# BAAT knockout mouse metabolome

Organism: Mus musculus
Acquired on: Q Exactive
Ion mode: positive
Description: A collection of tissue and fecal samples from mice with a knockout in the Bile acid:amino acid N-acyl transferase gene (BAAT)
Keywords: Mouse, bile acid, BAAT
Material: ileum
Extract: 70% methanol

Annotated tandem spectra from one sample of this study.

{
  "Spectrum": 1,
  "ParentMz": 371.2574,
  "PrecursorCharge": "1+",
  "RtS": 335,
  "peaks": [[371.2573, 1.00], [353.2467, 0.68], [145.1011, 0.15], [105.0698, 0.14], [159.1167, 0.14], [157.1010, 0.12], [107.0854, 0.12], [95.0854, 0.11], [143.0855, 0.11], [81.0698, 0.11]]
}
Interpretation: The ion is C24H35O3+. Likely class: Steroids and steroid derivatives.
Annotated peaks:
m/z 81.0698 C6H9+
m/z 95.0854 C7H11+
m/z 105.0698 C8H9+
m/z 107.0854 C8H11+
m/z 143.0855 C11H11+
m/z 145.1011 C11H13+
m/z 157.1010 C12H13+
m/z 159.1167 C12H15+
m/z 353.2467 C24H33O2+ (loss of H2O)
m/z 371.2573 C24H35O3+ (precursor)

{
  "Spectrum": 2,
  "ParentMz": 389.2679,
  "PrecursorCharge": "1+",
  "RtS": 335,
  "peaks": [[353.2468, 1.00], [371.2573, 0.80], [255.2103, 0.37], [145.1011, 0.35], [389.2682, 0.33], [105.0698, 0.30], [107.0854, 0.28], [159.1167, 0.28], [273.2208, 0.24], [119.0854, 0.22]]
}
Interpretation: The ion is C24H37O4+.
Annotated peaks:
m/z 105.0698 C8H9+
m/z 107.0854 C8H11+
m/z 119.0854 C9H11+
m/z 145.1011 C11H13+
m/z 159.1167 C12H15+
m/z 255.2103 C19H27+ (loss of C5H10O4)
m/z 273.2208 C19H29O+ (loss of C5H8O3)
m/z 353.2468 C24H33O2+ (loss of 2 H2O)
m/z 371.2573 C24H35O3+ (loss of H2O)
m/z 389.2682 C24H37O4+ (precursor)

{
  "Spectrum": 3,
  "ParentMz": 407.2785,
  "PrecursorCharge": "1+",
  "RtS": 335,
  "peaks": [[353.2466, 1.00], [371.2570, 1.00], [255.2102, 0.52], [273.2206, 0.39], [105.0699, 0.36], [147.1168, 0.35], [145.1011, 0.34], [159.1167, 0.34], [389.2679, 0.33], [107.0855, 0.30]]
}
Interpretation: The ion is C24H39O5+.
Annotated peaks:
m/z 105.0699 C8H9+
m/z 107.0855 C8H11+
m/z 145.1011 C11H13+
m/z 147.1168 C11H15+
m/z 159.1167 C12H15+
m/z 255.2102 C19H27+ (loss of C5H12O5)
m/z 273.2206 C19H29O+ (loss of C5H10O4)
m/z 353.2466 C24H33O2+ (loss of 3 H2O)
m/z 371.2570 C24H35O3+ (loss of 2 H2O)
m/z 389.2679 C24H37O4+ (loss of H2O)

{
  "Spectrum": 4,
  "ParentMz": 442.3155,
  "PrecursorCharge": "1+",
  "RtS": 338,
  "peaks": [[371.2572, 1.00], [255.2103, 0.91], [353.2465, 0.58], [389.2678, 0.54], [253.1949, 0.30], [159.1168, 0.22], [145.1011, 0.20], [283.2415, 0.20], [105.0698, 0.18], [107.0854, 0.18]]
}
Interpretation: Likely formula C24H40O6 ([M+NH4]+, ion C24H44NO6+). Likely class: Steroids and steroid derivatives.
Chance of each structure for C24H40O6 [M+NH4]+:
1b,3a,7b-Trihydroxy-5b-cholanoic acid, CC12CCC3C(C(O)CC4CC(O)CC(O)C43C)C1CCC2C(O)CCCC(=O)O (5%)
CC(CC(O)C(=O)O)C1CC(O)C2C3C(O)CC4CC(O)CCC4(C)C3CCC12C (4%)
CC(C(O)CC(=O)O)C1CCC2C3C(O)CC4CC(O)CCC4(C)C3CC(O)C12C (3%)
other (88%)
Annotated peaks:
m/z 105.0698 C8H9+
m/z 107.0854 C8H11+
m/z 145.1011 C11H13+
m/z 159.1168 C12H15+
m/z 283.2415 C21H31+ (loss of C3H13NO6)
m/z 353.2465 C24H33O2+ (loss of H11NO4)
m/z 371.2572 C24H35O3+ (loss of H9NO3)
m/z 389.2678 C24H37O4+ (loss of 2 H2O + NH3)

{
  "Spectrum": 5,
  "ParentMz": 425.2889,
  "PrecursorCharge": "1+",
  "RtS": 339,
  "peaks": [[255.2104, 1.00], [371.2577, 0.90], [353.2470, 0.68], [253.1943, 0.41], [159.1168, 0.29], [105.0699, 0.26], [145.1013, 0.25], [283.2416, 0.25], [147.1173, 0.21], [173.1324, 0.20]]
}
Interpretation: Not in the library, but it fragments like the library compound (CC1CCC2(CO)C(C(=O)O)=CCCC2C1(C)CCC(CO)CCO) offset by +70.0419 = +C4H6O. Ion C24H41O6+, neutral C24H40O6. The link is tentative.
Annotated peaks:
m/z 105.0699 C8H9+
m/z 145.1013 C11H13+
m/z 147.1173 C11H15+
m/z 159.1168 C12H15+
m/z 173.1324 C13H17+
m/z 353.2470 C24H33O2+ (loss of H8O4)
m/z 371.2577 C24H35O3+ (loss of 3 H2O)

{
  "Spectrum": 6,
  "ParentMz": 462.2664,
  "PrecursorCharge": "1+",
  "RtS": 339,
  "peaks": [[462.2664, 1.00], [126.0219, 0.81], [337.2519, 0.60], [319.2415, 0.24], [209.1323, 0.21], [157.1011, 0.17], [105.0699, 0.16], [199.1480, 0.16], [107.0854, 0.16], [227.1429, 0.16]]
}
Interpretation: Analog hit: Taurocholic acid | CC(CCC(=O)NCCS(=O)(=O)O)C1CCC2C3C(O)CC4CC(O)CCC4(C)C3CC(O)C12C | [M+H-2H2O]+ | delta -18.0106 | -H2O. Ion formula C26H40NO4S+. The link is tentative.
Annotated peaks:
m/z 105.0699 C8H9+
m/z 107.0854 C8H11+
m/z 126.0219 C2H8NO3S+
m/z 157.1011 C12H13+
m/z 199.1480 C15H19+
m/z 209.1323 C16H17+
m/z 319.2415 C24H31+ (loss of C2H9NO4S)
m/z 337.2519 C24H33O+ (loss of C2H7NO3S)
m/z 462.2664 C26H40NO4S+ (precursor)

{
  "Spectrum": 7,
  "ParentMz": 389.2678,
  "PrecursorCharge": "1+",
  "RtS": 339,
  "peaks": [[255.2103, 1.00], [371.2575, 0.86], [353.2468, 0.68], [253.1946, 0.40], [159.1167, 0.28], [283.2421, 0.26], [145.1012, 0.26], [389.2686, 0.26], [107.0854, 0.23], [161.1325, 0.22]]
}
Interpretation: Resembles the [M+H-H2O]+ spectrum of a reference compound (CC(C(O)CC(=O)O)C1CCC2C3C(O)CC4CC(O)CCC4(C)C3CCC12C, m/z 391.2843); the precursor differs by -H2. Ion formula C24H37O4+. The link is tentative. May be an in-source fragment of 3.
Annotated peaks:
m/z 107.0854 C8H11+
m/z 145.1012 C11H13+
m/z 159.1167 C12H15+
m/z 161.1325 C12H17+
m/z 253.1946 C19H25+ (loss of C5H12O4)
m/z 255.2103 C19H27+ (loss of C5H10O4)
m/z 283.2421 C21H31+ (loss of C3H6O4)
m/z 353.2468 C24H33O2+ (loss of 2 H2O)
m/z 371.2575 C24H35O3+ (loss of H2O)
m/z 389.2686 C24H37O4+ (precursor)

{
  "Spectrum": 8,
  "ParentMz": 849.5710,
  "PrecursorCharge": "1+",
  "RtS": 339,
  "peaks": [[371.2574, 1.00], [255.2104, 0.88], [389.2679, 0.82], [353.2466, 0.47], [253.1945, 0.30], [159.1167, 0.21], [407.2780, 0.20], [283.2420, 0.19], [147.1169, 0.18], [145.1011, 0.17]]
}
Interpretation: The ion is C48H81O12+. Likely class: Steroids and steroid derivatives.
Annotated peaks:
m/z 145.1011 C11H13+
m/z 147.1169 C11H15+
m/z 159.1167 C12H15+
m/z 253.1945 C19H25+
m/z 255.2104 C19H27+
m/z 283.2420 C21H31+
m/z 353.2466 C24H33O2+
m/z 371.2574 C24H35O3+
m/z 389.2679 C24H37O4+
m/z 407.2780 C24H39O5+

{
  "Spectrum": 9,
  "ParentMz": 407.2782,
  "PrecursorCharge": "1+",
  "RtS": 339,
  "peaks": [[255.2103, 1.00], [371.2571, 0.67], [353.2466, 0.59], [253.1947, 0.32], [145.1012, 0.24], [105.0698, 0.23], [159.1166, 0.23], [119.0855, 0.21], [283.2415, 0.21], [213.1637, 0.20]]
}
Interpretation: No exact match. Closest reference: cholic acid, CC(CCC(=O)O)C1CCC2C3C(O)CC4CC(O)CCC4(C)C3CC(O)C12C ([M+H-H2O]+ 391.2843), shifted by +15.9949 (+O). Ion formula C24H39O5+. The link is tentative.
Annotated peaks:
m/z 105.0698 C8H9+
m/z 119.0855 C9H11+
m/z 145.1012 C11H13+
m/z 159.1166 C12H15+
m/z 213.1637 C16H21+ (loss of C8H18O5)
m/z 353.2466 C24H33O2+ (loss of 3 H2O)
m/z 371.2571 C24H35O3+ (loss of 2 H2O)

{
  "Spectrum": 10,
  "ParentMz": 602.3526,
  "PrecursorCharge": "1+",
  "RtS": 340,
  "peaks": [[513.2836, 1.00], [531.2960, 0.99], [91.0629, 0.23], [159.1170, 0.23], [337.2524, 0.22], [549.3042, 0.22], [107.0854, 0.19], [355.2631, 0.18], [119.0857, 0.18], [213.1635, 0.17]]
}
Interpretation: The ion is C30H52NO11+. Likely class: Steroids and steroid derivatives.
Annotated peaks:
m/z 107.0854 C8H11+
m/z 119.0857 C9H11+
m/z 159.1170 C12H15+
m/z 213.1635 C16H21+
m/z 513.2836 C30H41O7+ (loss of H11NO4)
m/z 531.2960 C30H43O8+ (loss of H9NO3)
m/z 549.3042 C30H45O9+ (loss of 2 H2O + NH3)

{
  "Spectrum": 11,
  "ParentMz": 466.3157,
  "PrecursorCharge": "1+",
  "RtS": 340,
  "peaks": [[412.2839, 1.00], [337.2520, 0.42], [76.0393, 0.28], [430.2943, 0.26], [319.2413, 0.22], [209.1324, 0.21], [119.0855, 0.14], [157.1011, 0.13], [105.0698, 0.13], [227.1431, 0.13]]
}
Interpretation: glycocholic acid, C26H43NO6, [M+H]+, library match (level 2). SMILES CC(CCC(=O)NCC(=O)O)C1CCC2C3C(O)CC4CC(O)CCC4(C)C3CC(O)C12C.
Annotated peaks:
m/z 76.0393 C2H6NO2+
m/z 105.0698 C8H9+
m/z 119.0855 C9H11+
m/z 157.1011 C12H13+
m/z 209.1324 C16H17+
m/z 227.1431 C16H19O+
m/z 319.2413 C24H31+ (loss of C2H13NO6)
m/z 337.2520 C24H33O+ (loss of C2H11NO5)
m/z 412.2839 C26H38NO3+ (loss of 3 H2O)
m/z 430.2943 C26H40NO4+ (loss of 2 H2O)

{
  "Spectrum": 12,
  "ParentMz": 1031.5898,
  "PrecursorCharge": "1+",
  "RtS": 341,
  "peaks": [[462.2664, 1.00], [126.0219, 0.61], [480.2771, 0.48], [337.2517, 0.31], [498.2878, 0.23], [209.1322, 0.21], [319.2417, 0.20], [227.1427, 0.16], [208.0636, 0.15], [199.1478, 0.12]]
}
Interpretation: The ion is C52H91N2O14S2+. Likely class: Steroids and steroid derivatives.
Chance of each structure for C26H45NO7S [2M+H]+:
Taurocholic acid, CC(CCC(=O)NCCS(=O)(=O)O)C1CCC2C3C(O)CC4CC(O)CCC4(C)C3CC(O)C12C (30%)
other (70%)
Annotated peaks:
m/z 126.0219 C2H8NO3S+
m/z 199.1478 C15H19+
m/z 208.0636 C7H14NO4S+
m/z 227.1427 C16H19O+
m/z 462.2664 C26H40NO4S+
m/z 480.2771 C26H42NO5S+
m/z 498.2878 C26H44NO6S+

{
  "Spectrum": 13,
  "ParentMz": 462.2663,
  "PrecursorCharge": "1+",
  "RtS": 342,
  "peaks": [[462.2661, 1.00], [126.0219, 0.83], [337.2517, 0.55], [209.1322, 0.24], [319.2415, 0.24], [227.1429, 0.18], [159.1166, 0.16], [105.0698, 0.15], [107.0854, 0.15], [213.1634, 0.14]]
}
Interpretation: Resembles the [M+H-2H2O]+ spectrum of Taurocholic acid (CC(CCC(=O)NCCS(=O)(=O)O)C1CCC2C3C(O)CC4CC(O)CCC4(C)C3CC(O)C12C, m/z 480.2778); the precursor differs by -H2O. Ion formula C26H40NO4S+. The scaffold is a hypothesis. Co-elutes with 12, which gives this ion as a fragment: possibly formed in the source.
Annotated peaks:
m/z 105.0698 C8H9+
m/z 107.0854 C8H11+
m/z 126.0219 C2H8NO3S+
m/z 159.1166 C12H15+
m/z 209.1322 C16H17+
m/z 213.1634 C16H21+
m/z 319.2415 C24H31+ (loss of C2H9NO4S)
m/z 337.2517 C24H33O+ (loss of C2H7NO3S)
m/z 462.2661 C26H40NO4S+ (precursor)

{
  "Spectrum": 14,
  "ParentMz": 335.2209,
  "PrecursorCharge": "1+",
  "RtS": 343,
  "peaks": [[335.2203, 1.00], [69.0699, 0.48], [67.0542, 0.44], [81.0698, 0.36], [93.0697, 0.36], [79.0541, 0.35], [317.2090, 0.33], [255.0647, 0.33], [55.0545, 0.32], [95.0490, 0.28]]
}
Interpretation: The ion is C20H31O4+.
Annotated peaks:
m/z 55.0545 C4H7+
m/z 67.0542 C5H7+
m/z 69.0699 C5H9+
m/z 79.0541 C6H7+
m/z 81.0698 C6H9+
m/z 93.0697 C7H9+
m/z 95.0490 C6H7O+
m/z 335.2203 C20H31O4+ (precursor)

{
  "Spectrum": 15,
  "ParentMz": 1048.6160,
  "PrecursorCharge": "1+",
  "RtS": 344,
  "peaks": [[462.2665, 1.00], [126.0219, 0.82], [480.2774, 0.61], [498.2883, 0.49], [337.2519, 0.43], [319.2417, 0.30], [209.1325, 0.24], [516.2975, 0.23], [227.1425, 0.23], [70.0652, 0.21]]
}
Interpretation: The ion is C52H94N3O14S2+. This ion alone may not settle the call.
Annotated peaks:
m/z 70.0652 C4H8N+
m/z 126.0219 C2H8NO3S+
m/z 227.1425 C16H19O+
m/z 480.2774 C26H42NO5S+

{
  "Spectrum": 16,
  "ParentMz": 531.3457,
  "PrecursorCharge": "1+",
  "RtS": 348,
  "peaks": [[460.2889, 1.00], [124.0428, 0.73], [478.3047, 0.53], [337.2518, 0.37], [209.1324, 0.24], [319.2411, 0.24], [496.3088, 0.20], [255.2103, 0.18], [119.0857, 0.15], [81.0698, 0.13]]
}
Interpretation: Likely formula C27H47NO6S ([M+NH4]+, ion C27H51N2O6S+). Likely class: Steroids and steroid derivatives.
Chance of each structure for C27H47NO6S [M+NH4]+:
CC(CCC(=O)NCCS(C)(=O)=O)C1CCC2C3C(O)CC4CC(O)CCC4(C)C3CC(O)C12C (45%)
other (55%)
Annotated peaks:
m/z 81.0698 C6H9+
m/z 119.0857 C9H11+
m/z 124.0428 C3H10NO2S+
m/z 255.2103 C19H27+
m/z 460.2889 C27H42NO3S+ (loss of H9NO3)
m/z 496.3088 C27H46NO5S+ (loss of H2O + NH3)

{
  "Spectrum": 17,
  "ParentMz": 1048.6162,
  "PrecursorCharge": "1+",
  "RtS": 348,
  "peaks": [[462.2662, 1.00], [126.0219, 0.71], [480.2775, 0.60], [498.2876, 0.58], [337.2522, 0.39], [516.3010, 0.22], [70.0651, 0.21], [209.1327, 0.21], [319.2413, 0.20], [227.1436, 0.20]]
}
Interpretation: The ion is C52H94N3O14S2+. This ion alone may not settle the call.
Annotated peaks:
m/z 70.0651 C4H8N+
m/z 126.0219 C2H8NO3S+
m/z 209.1327 C16H17+
m/z 227.1436 C16H19O+
m/z 480.2775 C26H42NO5S+
m/z 498.2876 C26H44NO6S+

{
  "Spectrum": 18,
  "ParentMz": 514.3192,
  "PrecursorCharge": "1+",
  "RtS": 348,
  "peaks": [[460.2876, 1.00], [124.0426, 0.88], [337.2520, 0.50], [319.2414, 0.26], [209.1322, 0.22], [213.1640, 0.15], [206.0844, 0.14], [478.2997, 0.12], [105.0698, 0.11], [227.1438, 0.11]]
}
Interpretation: Likely formula C27H47NO6S ([M+H]+, ion C27H48NO6S+). Likely class: Steroids and steroid derivatives.
Chance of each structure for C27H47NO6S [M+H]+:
CC(CCC(=O)NCCS(C)(=O)=O)C1CCC2C3C(O)CC4CC(O)CCC4(C)C3CC(O)C12C (45%)
CC(CCC(=O)NCCS(C)(=O)=O)C1CCC2C3C(O)C(O)C4CC(O)CCC4(C)C3CCC12C (in silico) (4%)
other (51%)
Annotated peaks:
m/z 105.0698 C8H9+
m/z 124.0426 C3H10NO2S+
m/z 206.0844 C8H16NO3S+
m/z 209.1322 C16H17+
m/z 213.1640 C16H21+
m/z 227.1438 C16H19O+
m/z 319.2414 C24H31+ (loss of C3H17NO6S)
m/z 337.2520 C24H33O+ (loss of C3H15NO5S)
m/z 460.2876 C27H42NO3S+ (loss of 3 H2O)
m/z 478.2997 C27H44NO4S+ (loss of 2 H2O)

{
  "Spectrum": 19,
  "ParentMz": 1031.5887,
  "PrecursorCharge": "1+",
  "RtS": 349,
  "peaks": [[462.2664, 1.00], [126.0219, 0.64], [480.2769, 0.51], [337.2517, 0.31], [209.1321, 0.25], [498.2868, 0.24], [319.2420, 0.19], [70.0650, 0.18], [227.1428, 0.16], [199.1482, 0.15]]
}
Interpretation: The ion is C52H91N2O14S2+. Likely class: Steroids and steroid derivatives.
Chance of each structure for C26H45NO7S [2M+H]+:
Taurocholic acid, CC(CCC(=O)NCCS(=O)(=O)O)C1CCC2C3C(O)CC4CC(O)CCC4(C)C3CC(O)C12C (30%)
other (70%)
Annotated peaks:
m/z 70.0650 C4H8N+
m/z 126.0219 C2H8NO3S+
m/z 199.1482 C15H19+
m/z 227.1428 C16H19O+
m/z 462.2664 C26H40NO4S+
m/z 480.2769 C26H42NO5S+

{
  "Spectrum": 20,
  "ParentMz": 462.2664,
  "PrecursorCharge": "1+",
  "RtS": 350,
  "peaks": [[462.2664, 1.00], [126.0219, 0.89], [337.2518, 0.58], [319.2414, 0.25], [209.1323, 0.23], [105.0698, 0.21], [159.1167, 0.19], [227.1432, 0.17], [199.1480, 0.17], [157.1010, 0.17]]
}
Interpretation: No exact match. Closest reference: Taurocholic acid, CC(CCC(=O)NCCS(=O)(=O)O)C1CCC2C3C(O)CC4CC(O)CCC4(C)C3CC(O)C12C ([M+H-2H2O]+ 480.2778), shifted by -18.0106 (-H2O). That gives C26H40NO4S+. Treat the relationship as a lead only. Co-elutes with 17, which gives this ion as a fragment: possibly formed in the source.
Annotated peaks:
m/z 105.0698 C8H9+
m/z 126.0219 C2H8NO3S+
m/z 157.1010 C12H13+
m/z 159.1167 C12H15+
m/z 199.1480 C15H19+
m/z 209.1323 C16H17+
m/z 319.2414 C24H31+ (loss of C2H9NO4S)
m/z 337.2518 C24H33O+ (loss of C2H7NO3S)
m/z 462.2664 C26H40NO4S+ (precursor)

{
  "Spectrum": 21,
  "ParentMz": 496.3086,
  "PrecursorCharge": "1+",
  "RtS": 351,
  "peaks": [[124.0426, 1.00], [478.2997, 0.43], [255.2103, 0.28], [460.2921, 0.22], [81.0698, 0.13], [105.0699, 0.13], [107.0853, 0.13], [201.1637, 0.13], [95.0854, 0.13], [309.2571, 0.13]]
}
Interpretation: Level 3: related to the [M+H-2H2O]+ ion of (((3a,7a,22S)-3,7,22-trihydroxy-24-oxocholan-24-yl)amino)ethanesulfonic acid, CC(CC(O)C(=O)NCCS(=O)(=O)O)C1CCC2C3C(O)CC4CC(O)CCC4(C)C3CCC12C, with +CH4 (+16.0313 Da). Ion formula C27H46NO5S+. The formula is firmer than the structure. May be an in-source fragment of 16.
Annotated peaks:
m/z 81.0698 C6H9+
m/z 95.0854 C7H11+
m/z 105.0699 C8H9+
m/z 107.0853 C8H11+
m/z 124.0426 C3H10NO2S+
m/z 201.1637 C15H21+
m/z 255.2103 C19H27+
m/z 309.2571 C23H33+ (loss of C4H13NO5S)

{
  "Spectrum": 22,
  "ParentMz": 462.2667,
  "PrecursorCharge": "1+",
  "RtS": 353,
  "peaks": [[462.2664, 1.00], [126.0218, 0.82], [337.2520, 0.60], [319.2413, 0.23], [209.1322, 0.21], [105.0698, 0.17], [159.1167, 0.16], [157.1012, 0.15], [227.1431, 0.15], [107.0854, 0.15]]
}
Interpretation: Level 3: related to the [M+H-2H2O]+ ion of Taurocholic acid, CC(CCC(=O)NCCS(=O)(=O)O)C1CCC2C3C(O)CC4CC(O)CCC4(C)C3CC(O)C12C, with -H2O (-18.0106 Da). That gives C26H40NO4S+. The link is tentative.
Annotated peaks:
m/z 105.0698 C8H9+
m/z 107.0854 C8H11+
m/z 126.0218 C2H8NO3S+
m/z 157.1012 C12H13+
m/z 159.1167 C12H15+
m/z 209.1322 C16H17+
m/z 319.2413 C24H31+ (loss of C2H9NO4S)
m/z 337.2520 C24H33O+ (loss of C2H7NO3S)
m/z 462.2664 C26H40NO4S+ (precursor)

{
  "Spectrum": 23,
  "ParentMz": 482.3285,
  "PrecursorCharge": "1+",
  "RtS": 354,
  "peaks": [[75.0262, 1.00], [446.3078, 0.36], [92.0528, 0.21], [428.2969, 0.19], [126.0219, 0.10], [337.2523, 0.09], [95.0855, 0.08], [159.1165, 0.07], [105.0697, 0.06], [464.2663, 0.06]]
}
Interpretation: Likely formula C27H47NO4S ([M+H]+, ion C27H48NO4S+). Likely class: Steroids and steroid derivatives.
Chance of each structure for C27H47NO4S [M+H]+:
CSCCNC(=O)CCC(C)C1CCC2C3C(O)CC4CC(O)CCC4(C)C3CC(O)C12C (45%)
CSCCNC(=O)CCC(C)C1CCC2C3C(O)C(O)C4CC(O)CCC4(C)C3CCC12C (14%)
CSCCNC(=O)CCC(C)C1C(O)CC2C3C(O)CC4CC(O)CCC4(C)C3CCC21C (in silico) (3%)
other (38%)
Annotated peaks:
m/z 75.0262 C3H7S+
m/z 92.0528 C3H10NS+
m/z 95.0855 C7H11+
m/z 105.0697 C8H9+
m/z 126.0219 C2H8NO3S+
m/z 159.1165 C12H15+
m/z 337.2523 C24H33O+ (loss of C3H15NO3S)
m/z 428.2969 C27H42NOS+ (loss of 3 H2O)
m/z 446.3078 C27H44NO2S+ (loss of 2 H2O)

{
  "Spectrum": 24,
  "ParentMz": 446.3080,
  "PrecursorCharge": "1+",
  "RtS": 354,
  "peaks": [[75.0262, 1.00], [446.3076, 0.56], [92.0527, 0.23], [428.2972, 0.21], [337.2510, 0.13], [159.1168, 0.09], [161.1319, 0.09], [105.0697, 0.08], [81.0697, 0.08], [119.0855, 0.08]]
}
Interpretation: Ion formula probably C27H44NO2S+.
Annotated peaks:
m/z 75.0262 C3H7S+
m/z 81.0697 C6H9+
m/z 92.0527 C3H10NS+
m/z 105.0697 C8H9+
m/z 119.0855 C9H11+
m/z 159.1168 C12H15+
m/z 161.1319 C12H17+
m/z 428.2972 C27H42NOS+ (loss of H2O)
m/z 446.3076 C27H44NO2S+ (precursor)

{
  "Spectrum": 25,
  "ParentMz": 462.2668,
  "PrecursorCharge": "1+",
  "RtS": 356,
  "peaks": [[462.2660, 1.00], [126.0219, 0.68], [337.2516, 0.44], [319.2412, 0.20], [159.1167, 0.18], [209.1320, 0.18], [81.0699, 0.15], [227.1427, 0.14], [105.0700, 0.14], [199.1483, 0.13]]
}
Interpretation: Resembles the [M+H-2H2O]+ spectrum of Taurocholic acid (CC(CCC(=O)NCCS(=O)(=O)O)C1CCC2C3C(O)CC4CC(O)CCC4(C)C3CC(O)C12C, m/z 480.2778); the precursor differs by -H2O. That gives C26H40NO4S+. The formula is firmer than the structure.
Annotated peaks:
m/z 81.0699 C6H9+
m/z 105.0700 C8H9+
m/z 126.0219 C2H8NO3S+
m/z 159.1167 C12H15+
m/z 199.1483 C15H19+
m/z 209.1320 C16H17+
m/z 319.2412 C24H31+ (loss of C2H9NO4S)
m/z 337.2516 C24H33O+ (loss of C2H7NO3S)
m/z 462.2660 C26H40NO4S+ (precursor)

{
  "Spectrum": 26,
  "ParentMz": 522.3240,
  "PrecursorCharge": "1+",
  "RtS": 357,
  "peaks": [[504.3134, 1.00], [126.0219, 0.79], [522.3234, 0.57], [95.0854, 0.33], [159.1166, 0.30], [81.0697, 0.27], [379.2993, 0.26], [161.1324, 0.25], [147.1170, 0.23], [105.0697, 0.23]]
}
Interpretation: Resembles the [M+H-2H2O]+ spectrum of (((7a,12b)-7,12-dihydroxy-24-oxocholan-24-yl)amino)ethanesulfonic acid (CC(CCC(=O)NCCS(=O)(=O)O)C1CCC2C3C(O)CC4CCCCC4(C)C3CC(O)C12C, m/z 464.2829); the precursor differs by +C3H6O. Ion formula C29H48NO5S+. The scaffold is a hypothesis.
Annotated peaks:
m/z 81.0697 C6H9+
m/z 95.0854 C7H11+
m/z 105.0697 C8H9+
m/z 126.0219 C2H8NO3S+
m/z 147.1170 C11H15+
m/z 159.1166 C12H15+
m/z 161.1324 C12H17+
m/z 379.2993 C27H39O+ (loss of C2H9NO4S)
m/z 522.3234 C29H48NO5S+ (precursor)

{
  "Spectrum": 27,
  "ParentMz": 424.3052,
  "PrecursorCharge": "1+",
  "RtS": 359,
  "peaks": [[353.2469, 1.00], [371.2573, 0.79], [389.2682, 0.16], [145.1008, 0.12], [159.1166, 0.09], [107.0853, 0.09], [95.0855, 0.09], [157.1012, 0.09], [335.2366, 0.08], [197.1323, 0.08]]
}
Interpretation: [M+NH4]+, C24H38O5, CC(CCC(=O)O)C1CCC2C3C(O)CC4CC(=O)CCC4(C)C3CC(O)C12C, 3-Dehydrocholic acid [level 2]. Belongs to Lipids and lipid-like molecules / Steroids and steroid derivatives.
Annotated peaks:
m/z 95.0855 C7H11+
m/z 107.0853 C8H11+
m/z 145.1008 C11H13+
m/z 157.1012 C12H13+
m/z 159.1166 C12H15+
m/z 197.1323 C15H17+
m/z 335.2366 C24H31O+ (loss of H11NO4)
m/z 353.2469 C24H33O2+ (loss of H9NO3)
m/z 371.2573 C24H35O3+ (loss of 2 H2O + NH3)

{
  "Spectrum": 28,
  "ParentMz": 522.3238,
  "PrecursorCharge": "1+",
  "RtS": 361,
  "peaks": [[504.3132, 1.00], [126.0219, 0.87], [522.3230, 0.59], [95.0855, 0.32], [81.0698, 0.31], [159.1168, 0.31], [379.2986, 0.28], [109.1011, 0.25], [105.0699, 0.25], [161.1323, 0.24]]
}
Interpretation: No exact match. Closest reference: (((7a,12b)-7,12-dihydroxy-24-oxocholan-24-yl)amino)ethanesulfonic acid, CC(CCC(=O)NCCS(=O)(=O)O)C1CCC2C3C(O)CC4CCCCC4(C)C3CC(O)C12C ([M+H-2H2O]+ 464.2829), shifted by +58.0419 (+C3H6O). That gives C29H48NO5S+. The formula is firmer than the structure.
Annotated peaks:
m/z 81.0698 C6H9+
m/z 95.0855 C7H11+
m/z 105.0699 C8H9+
m/z 109.1011 C8H13+
m/z 126.0219 C2H8NO3S+
m/z 159.1168 C12H15+
m/z 161.1323 C12H17+
m/z 379.2986 C27H39O+ (loss of C2H9NO4S)
m/z 522.3230 C29H48NO5S+ (precursor)

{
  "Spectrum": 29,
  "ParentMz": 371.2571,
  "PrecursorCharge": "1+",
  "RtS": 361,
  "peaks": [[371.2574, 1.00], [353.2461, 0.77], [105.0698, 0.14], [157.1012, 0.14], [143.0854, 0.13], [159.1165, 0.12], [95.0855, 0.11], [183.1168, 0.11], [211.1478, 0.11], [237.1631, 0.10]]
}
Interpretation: Level 3: related to the [M+H-2H2O]+ ion of cholic acid, CC(CCC(=O)O)C1CCC2C3C(O)CC4CC(O)CCC4(C)C3CC(O)C12C, with -H2 (-2.0157 Da). That gives C24H35O3+. The link is tentative. May be an in-source fragment of 27.
Annotated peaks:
m/z 95.0855 C7H11+
m/z 105.0698 C8H9+
m/z 143.0854 C11H11+
m/z 157.1012 C12H13+
m/z 159.1165 C12H15+
m/z 183.1168 C14H15+ (loss of C10H20O3)
m/z 211.1478 C16H19+ (loss of C8H16O3)
m/z 237.1631 C18H21+ (loss of C6H14O3)
m/z 353.2461 C24H33O2+ (loss of H2O)
m/z 371.2574 C24H35O3+ (precursor)

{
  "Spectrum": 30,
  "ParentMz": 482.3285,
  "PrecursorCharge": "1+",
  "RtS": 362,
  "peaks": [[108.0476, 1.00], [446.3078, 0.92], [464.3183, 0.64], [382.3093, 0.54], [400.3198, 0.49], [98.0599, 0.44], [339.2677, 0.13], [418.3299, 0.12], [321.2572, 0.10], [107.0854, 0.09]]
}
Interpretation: The ion is C27H48NO4S+. Likely class: Steroids and steroid derivatives.
Annotated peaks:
m/z 98.0599 C5H8NO+
m/z 107.0854 C8H11+
m/z 108.0476 C3H10NOS+
m/z 321.2572 C24H33+ (loss of C3H15NO4S)
m/z 339.2677 C24H35O+ (loss of C3H13NO3S)
m/z 382.3093 C26H40NO+ (loss of CH8O3S)
m/z 400.3198 C26H42NO2+ (loss of CH6O2S)
m/z 418.3299 C26H44NO3+ (loss of CH4OS)
m/z 446.3078 C27H44NO2S+ (loss of 2 H2O)
m/z 464.3183 C27H46NO3S+ (loss of H2O)

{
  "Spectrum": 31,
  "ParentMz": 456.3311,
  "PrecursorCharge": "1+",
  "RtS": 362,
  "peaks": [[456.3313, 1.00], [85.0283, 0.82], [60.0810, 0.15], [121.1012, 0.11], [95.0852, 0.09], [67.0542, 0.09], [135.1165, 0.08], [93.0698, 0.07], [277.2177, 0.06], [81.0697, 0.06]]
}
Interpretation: Lipid: CAR 18:2;O2 (C25H45NO6, [M+H]+). The places of the oxygens and of any double bond are not determined.
Annotated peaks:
m/z 60.0810 C3H10N+
m/z 67.0542 C5H7+
m/z 81.0697 C6H9+
m/z 85.0283 C4H5O2+
m/z 93.0698 C7H9+
m/z 95.0852 C7H11+
m/z 121.1012 C9H13+
m/z 135.1165 C10H15+
m/z 456.3313 C25H46NO6+ (precursor)

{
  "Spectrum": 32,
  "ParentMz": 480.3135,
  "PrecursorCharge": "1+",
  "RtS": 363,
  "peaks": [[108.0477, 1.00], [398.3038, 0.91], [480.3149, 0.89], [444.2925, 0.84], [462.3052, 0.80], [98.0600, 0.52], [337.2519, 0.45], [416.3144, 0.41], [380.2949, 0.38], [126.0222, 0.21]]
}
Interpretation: Ion formula probably C27H46NO4S+. Likely class: Steroids and steroid derivatives.
Annotated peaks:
m/z 98.0600 C5H8NO+
m/z 108.0477 C3H10NOS+
m/z 126.0222 C2H8NO3S+
m/z 337.2519 C24H33O+ (loss of C3H13NO3S)
m/z 380.2949 C26H38NO+ (loss of CH8O3S)
m/z 398.3038 C26H40NO2+ (loss of CH6O2S)
m/z 416.3144 C26H42NO3+ (loss of CH4OS)
m/z 444.2925 C27H42NO2S+ (loss of 2 H2O)
m/z 480.3149 C27H46NO4S+ (precursor)

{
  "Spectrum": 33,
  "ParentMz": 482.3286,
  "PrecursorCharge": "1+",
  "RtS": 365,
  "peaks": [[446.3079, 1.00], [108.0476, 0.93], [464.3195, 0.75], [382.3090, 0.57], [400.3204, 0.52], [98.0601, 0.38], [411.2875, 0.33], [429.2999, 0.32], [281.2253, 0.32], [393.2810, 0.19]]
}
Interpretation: The ion is C27H48NO4S+. Likely class: Steroids and steroid derivatives.
Annotated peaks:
m/z 98.0601 C5H8NO+
m/z 108.0476 C3H10NOS+
m/z 382.3090 C26H40NO+ (loss of CH8O3S)
m/z 393.2810 C24H41O2S+ (loss of C3H7NO2)
m/z 400.3204 C26H42NO2+ (loss of CH6O2S)
m/z 446.3079 C27H44NO2S+ (loss of 2 H2O)
m/z 464.3195 C27H46NO3S+ (loss of H2O)

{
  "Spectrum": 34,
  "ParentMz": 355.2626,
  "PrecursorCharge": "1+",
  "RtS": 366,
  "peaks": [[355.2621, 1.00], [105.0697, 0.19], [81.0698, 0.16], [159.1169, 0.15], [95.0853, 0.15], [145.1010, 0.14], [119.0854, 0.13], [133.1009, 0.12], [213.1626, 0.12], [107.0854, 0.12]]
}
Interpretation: The ion is C24H35O2+. May be an in-source fragment.
Annotated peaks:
m/z 81.0698 C6H9+
m/z 95.0853 C7H11+
m/z 105.0697 C8H9+
m/z 107.0854 C8H11+
m/z 119.0854 C9H11+
m/z 133.1009 C10H13+
m/z 145.1010 C11H13+
m/z 159.1169 C12H15+ (loss of C12H20O2)
m/z 213.1626 C16H21+ (loss of C8H14O2)
m/z 355.2621 C24H35O2+ (precursor)

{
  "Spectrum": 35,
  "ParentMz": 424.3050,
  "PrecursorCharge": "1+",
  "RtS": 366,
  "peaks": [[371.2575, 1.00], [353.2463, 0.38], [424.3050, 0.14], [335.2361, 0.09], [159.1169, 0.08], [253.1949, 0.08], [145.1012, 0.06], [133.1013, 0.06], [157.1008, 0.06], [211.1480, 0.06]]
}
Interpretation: Formula C24H38O5, ion [M+NH4]+. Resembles 3-Dehydrocholic acid (CC(CCC(=O)O)C1CCC2C3C(O)CC4CC(=O)CCC4(C)C3CC(O)C12C) but not peak for peak; possibly an isomer.
Annotated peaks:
m/z 133.1013 C10H13+
m/z 145.1012 C11H13+
m/z 157.1008 C12H13+
m/z 159.1169 C12H15+
m/z 211.1480 C16H19+
m/z 335.2361 C24H31O+ (loss of H11NO4)
m/z 353.2463 C24H33O2+ (loss of H9NO3)
m/z 371.2575 C24H35O3+ (loss of 2 H2O + NH3)
m/z 424.3050 C24H42NO5+ (precursor)

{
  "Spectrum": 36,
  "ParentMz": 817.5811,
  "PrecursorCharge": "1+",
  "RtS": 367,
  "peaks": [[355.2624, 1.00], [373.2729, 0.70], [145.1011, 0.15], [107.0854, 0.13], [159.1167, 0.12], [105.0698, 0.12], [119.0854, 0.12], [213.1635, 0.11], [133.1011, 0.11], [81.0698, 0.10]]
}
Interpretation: The ion is C48H81O10+.
Chance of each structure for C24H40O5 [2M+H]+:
cholic acid, CC(CCC(=O)O)C1CCC2C3C(O)CC4CC(O)CCC4(C)C3CC(O)C12C (30%)
other (70%)
Annotated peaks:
m/z 81.0698 C6H9+
m/z 105.0698 C8H9+
m/z 107.0854 C8H11+
m/z 119.0854 C9H11+
m/z 133.1011 C10H13+
m/z 145.1011 C11H13+
m/z 159.1167 C12H15+
m/z 213.1635 C16H21+
m/z 355.2624 C24H35O2+
m/z 373.2729 C24H37O3+

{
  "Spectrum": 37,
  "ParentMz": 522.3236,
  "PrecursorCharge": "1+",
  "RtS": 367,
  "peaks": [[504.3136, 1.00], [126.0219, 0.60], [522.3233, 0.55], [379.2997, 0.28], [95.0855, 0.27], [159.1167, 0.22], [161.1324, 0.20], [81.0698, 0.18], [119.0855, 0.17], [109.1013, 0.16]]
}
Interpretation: Level 3: related to the [M+H-2H2O]+ ion of (((7a,12b)-7,12-dihydroxy-24-oxocholan-24-yl)amino)ethanesulfonic acid, CC(CCC(=O)NCCS(=O)(=O)O)C1CCC2C3C(O)CC4CCCCC4(C)C3CC(O)C12C, with +C3H6O (+58.0419 Da). Ion formula C29H48NO5S+. The formula is firmer than the structure.
Annotated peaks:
m/z 81.0698 C6H9+
m/z 95.0855 C7H11+
m/z 109.1013 C8H13+
m/z 119.0855 C9H11+
m/z 126.0219 C2H8NO3S+
m/z 159.1167 C12H15+
m/z 161.1324 C12H17+
m/z 379.2997 C27H39O+ (loss of C2H9NO4S)
m/z 522.3233 C29H48NO5S+ (precursor)

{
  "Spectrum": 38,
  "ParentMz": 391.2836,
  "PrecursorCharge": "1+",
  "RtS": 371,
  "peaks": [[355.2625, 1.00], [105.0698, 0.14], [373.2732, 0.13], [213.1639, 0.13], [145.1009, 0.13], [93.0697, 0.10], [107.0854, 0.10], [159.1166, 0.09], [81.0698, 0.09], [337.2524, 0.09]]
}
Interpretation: [M+H-H2O]+ of cholic acid (C24H40O5); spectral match. OC1CCC2(C)C(C1)CC(O)C1C2CC(O)C2(C)C(C(C)CCC(=O)O)CCC12.
Annotated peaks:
m/z 81.0698 C6H9+
m/z 93.0697 C7H9+
m/z 105.0698 C8H9+
m/z 107.0854 C8H11+
m/z 145.1009 C11H13+
m/z 159.1166 C12H15+
m/z 213.1639 C16H21+ (loss of C8H18O4)
m/z 337.2524 C24H33O+ (loss of 3 H2O)
m/z 355.2625 C24H35O2+ (loss of 2 H2O)
m/z 373.2732 C24H37O3+ (loss of H2O)
